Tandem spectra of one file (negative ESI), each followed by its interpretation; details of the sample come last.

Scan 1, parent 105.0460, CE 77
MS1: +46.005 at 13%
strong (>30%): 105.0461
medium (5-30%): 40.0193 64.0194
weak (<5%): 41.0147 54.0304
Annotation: Composition C6H5N2-; not identified further. Confidence 0.98. It comes off at 0.4 min.
Peaks: m/z 40.0193 C2H2N- loss of C4H3N; m/z 64.0194 C4H2N- loss of C2H3N; m/z 105.0461 precursor

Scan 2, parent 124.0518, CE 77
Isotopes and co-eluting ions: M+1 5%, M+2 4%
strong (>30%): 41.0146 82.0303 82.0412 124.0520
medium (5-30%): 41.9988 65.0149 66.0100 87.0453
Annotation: Composition C5H6N3O-; not identified further. Confidence 1.00. It comes off at 0.4 min.
Peaks: m/z 41.9988 CNO- loss of C4H6N2; m/z 65.0149 C3HN2- loss of C2H5NO; m/z 82.0303 C4H4NO- loss of CH2N2; m/z 82.0412 C3H4N3- loss of C2H2O; m/z 124.0520 precursor

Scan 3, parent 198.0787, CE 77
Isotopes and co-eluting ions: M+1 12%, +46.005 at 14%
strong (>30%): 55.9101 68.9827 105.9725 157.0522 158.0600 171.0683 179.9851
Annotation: Composition C10H8N5-; not identified further. Confidence 0.92. It comes off at 0.4 min.
Peaks: m/z 157.0522 C8H5N4- loss of C2H3N; m/z 158.0600 C8H6N4-•; m/z 171.0683 C9H7N4- loss of HCN
Chance of each structure for C10H9N5 [M-H]-: CC(C#N)c1nc(C#N)[nH]c1CCC#N 0.14; N-(1H-imidazol-2-yl)-3H-benzimidazol-5-amine, c1c[nH]c(Nc2ccc3nc[nH]c3c2)n1 0.08; other 0.78

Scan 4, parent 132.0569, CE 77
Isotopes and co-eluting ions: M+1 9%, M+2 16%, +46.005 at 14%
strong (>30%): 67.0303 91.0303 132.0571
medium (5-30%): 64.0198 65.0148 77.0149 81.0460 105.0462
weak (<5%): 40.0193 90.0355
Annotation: Composition C7H6N3-; not identified further. Confidence 1.00. It comes off at 0.6 min.
Peaks: m/z 40.0193 C2H2N- loss of C5H4N2; m/z 64.0198 C4H2N- loss of C3H4N2; m/z 65.0148 C3HN2- loss of C4H5N; m/z 67.0303 C3H3N2- loss of C4H3N; m/z 77.0149 C4HN2- loss of C3H5N; m/z 90.0355 C6H4N- loss of CH2N2; m/z 91.0303 C5H3N2- loss of C2H3N; m/z 105.0462 C6H5N2- loss of HCN; m/z 132.0571 precursor

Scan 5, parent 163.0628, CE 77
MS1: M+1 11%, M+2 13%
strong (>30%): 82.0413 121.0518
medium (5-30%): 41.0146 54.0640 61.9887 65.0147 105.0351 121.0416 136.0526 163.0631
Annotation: Composition C7H7N4O-; not identified further. Confidence 1.00. It comes off at 0.6 min.
Peaks: m/z 65.0147 C3HN2- loss of C4H6N2O; m/z 82.0413 C3H4N3- loss of C4H3NO; m/z 121.0416 C6H5N2O- loss of CH2N2; m/z 121.0518 C5H5N4- loss of C2H2O; m/z 136.0526 C6H6N3O- loss of HCN; m/z 163.0631 precursor

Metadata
Source: Escherichia coli
Mass spectrometer: Thermo Orbitrap Exploris 240
Strain: clinical isolate
Time: 4 h
Material: bacterial cell pellet
Dose: 4x MIC
Study: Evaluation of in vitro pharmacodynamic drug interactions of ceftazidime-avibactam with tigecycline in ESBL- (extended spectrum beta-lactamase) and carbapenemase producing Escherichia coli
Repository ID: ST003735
